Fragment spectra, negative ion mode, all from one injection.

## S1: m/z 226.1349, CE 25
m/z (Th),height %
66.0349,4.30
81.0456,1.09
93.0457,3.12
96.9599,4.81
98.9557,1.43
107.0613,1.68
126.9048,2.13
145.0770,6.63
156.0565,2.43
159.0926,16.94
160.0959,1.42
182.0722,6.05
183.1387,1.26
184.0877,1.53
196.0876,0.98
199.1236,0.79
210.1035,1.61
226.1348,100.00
C14H16N3-; most likely C14H17N3 as [M-H]-. No structure assigned. Confidence 0.99.

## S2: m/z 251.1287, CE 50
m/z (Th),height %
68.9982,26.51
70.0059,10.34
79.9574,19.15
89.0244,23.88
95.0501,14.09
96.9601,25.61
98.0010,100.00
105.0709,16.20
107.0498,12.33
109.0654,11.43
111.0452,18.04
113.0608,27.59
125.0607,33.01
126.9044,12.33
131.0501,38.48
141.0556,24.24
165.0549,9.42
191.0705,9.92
Assigned ions: 141.0556 C7H9O3-, 131.0501 C9H7O-, 125.0607 C7H9O2-, 113.0608 C6H9O2-, 89.0244 C3H5O3-, 68.9982 C3HO2-. Composition C14H19O4-; not identified further. Confidence 1.00.

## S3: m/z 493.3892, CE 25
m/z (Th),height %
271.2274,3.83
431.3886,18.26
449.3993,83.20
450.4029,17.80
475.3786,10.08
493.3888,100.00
C30H53O5-; most likely C30H54O5 as [M-H]-. No structure assigned. Confidence 0.96.

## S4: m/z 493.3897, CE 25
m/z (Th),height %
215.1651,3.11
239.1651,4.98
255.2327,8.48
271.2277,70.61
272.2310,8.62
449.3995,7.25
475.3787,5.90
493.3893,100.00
C30H53O5-; most likely C30H54O5 as [M-H]-. No structure assigned. Confidence 0.93.

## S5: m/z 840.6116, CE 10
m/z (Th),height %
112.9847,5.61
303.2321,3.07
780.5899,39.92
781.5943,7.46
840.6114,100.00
Lipid PC O-38:4 (C46H86NO7P, [M+HCOO]-); chains and positions are not fixed. Confidence 0.94.

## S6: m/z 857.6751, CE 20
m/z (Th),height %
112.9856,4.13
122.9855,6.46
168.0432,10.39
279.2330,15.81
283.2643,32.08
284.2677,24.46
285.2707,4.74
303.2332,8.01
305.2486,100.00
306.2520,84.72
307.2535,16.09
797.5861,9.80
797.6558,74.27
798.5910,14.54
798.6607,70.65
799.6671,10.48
Peaks explained: 797.6558 C46H90N2O6P-, 305.2486 C20H33O2-, 283.2643 C18H35O2-, 279.2330 C18H31O2-. [M+HCOO]- of SM 42:2;O2, C47H93N2O6P (rule-based lipid annotation).

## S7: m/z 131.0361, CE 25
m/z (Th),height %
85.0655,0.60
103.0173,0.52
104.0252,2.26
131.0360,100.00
Composition C6H3N4-; not identified further. Confidence 1.00.

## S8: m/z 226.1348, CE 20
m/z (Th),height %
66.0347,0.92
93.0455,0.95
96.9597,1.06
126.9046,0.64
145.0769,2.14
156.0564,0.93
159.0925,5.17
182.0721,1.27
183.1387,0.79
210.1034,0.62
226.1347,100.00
Peaks explained: 182.0721 C11H8N3-, 159.0925 C10H11N2-, 145.0769 C9H9N2-, 93.0455 C5H5N2-. C14H16N3-; most likely C14H17N3 as [M-H]-. No structure assigned. Confidence 0.92.

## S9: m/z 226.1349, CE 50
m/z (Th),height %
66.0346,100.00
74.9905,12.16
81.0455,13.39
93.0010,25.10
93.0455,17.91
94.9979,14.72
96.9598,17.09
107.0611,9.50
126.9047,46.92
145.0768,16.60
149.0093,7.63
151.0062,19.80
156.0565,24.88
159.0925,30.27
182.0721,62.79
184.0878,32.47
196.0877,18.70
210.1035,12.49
C14H16N3-; most likely C14H17N3 as [M-H]-. No structure assigned. Confidence 0.95.

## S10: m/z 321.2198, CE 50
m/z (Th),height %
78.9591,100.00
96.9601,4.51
C16H34O4P-; most likely C16H35O4P as [M-H]-. No structure assigned. Likely class: Organic phosphoric acids and derivatives. Confidence 0.95.
Candidates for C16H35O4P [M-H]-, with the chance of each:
hexadecyl dihydrogen phosphate, CCCCCCCCCCCCCCCCOP(=O)(O)O 0.15
Bis(2-ethylhexyl) phosphate, CCCCC(CC)COP(=O)(O)OCC(CC)CCCC 0.08
14-methylpentadecyl dihydrogen phosphate, CC(C)CCCCCCCCCCCCCOP(=O)(O)O 0.03
other 0.74

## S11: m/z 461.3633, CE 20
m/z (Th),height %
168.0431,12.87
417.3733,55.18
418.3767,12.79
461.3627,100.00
C29H49O4-; most likely C29H50O4 as [M-H]-. No structure assigned. Confidence 0.99.

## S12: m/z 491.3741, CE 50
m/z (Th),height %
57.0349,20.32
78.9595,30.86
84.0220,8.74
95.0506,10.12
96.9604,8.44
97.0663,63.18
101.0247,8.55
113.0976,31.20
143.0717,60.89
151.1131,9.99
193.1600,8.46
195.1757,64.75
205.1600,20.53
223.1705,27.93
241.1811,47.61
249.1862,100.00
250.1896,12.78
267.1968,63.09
Main product ions: 267.1968 C16H27O3-, 249.1862 C16H25O2-, 195.1757 C13H23O-, 97.0663 C6H9O-. Composition C30H51O5-; not identified further. Confidence 0.98.

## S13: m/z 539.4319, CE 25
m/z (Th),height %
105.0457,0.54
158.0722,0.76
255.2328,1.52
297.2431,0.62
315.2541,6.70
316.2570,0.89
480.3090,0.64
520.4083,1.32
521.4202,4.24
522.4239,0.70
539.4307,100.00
C32H59O6-; most likely C32H60O6 as [M-H]-. No structure assigned. Likely class: Fatty Acyls. Confidence 0.94.

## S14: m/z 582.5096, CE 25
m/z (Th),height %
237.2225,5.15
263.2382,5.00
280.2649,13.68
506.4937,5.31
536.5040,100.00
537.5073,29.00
Assigned ions: 536.5040 C34H66NO3-, 506.4937 C33H64NO2-, 280.2649 C18H34NO-. Composition C35H68NO5-; not identified further. Likely class: Sphingolipids. Confidence 1.00.

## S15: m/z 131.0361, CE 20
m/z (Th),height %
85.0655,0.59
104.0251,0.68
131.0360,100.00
Composition C6H3N4-; not identified further. Confidence 1.00.

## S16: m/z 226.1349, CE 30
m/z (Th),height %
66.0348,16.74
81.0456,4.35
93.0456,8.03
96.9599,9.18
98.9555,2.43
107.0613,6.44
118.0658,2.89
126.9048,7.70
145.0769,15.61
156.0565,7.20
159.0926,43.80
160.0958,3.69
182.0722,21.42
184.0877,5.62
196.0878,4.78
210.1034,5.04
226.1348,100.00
C14H16N3-; most likely C14H17N3 as [M-H]-. No structure assigned. Confidence 0.99.

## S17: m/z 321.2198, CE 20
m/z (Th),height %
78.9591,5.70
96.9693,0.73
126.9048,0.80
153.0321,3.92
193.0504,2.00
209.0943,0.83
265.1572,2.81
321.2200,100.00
C16H34O4P-; most likely C16H35O4P as [M-H]-. No structure assigned. Likely class: Organic phosphoric acids and derivatives. Confidence 0.98.
Candidates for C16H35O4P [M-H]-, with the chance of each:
butyl dodecyl hydrogen phosphate, CCCCCCCCCCCCOP(=O)(O)OCCCC 0.35
other 0.65

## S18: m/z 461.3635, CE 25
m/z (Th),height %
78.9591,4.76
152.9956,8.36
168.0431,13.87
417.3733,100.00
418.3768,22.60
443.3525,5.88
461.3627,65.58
C29H49O4-; most likely C29H50O4 as [M-H]-. No structure assigned. Confidence 0.99.

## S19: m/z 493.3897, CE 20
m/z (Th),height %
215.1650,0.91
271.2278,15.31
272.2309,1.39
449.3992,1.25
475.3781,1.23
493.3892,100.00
Peaks explained: 475.3781 C30H51O4-, 449.3992 C29H53O3-, 271.2278 C16H31O3-, 215.1650 C12H23O3-. C30H53O5-; most likely C30H54O5 as [M-H]-. No structure assigned. Confidence 0.95.

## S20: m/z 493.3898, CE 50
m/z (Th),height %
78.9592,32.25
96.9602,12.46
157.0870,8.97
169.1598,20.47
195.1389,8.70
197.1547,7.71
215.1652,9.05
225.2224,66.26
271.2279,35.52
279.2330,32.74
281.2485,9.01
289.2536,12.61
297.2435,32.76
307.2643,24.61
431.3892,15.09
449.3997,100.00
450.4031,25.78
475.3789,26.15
Fragment formulas: 449.3997 C29H53O3-, 297.2435 C18H33O3-, 271.2279 C16H31O3-, 225.2224 C15H29O-. C30H53O5-; most likely C30H54O5 as [M-H]-. No structure assigned. Confidence 0.97.

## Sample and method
Source given for the study: Homo sapiens
Title: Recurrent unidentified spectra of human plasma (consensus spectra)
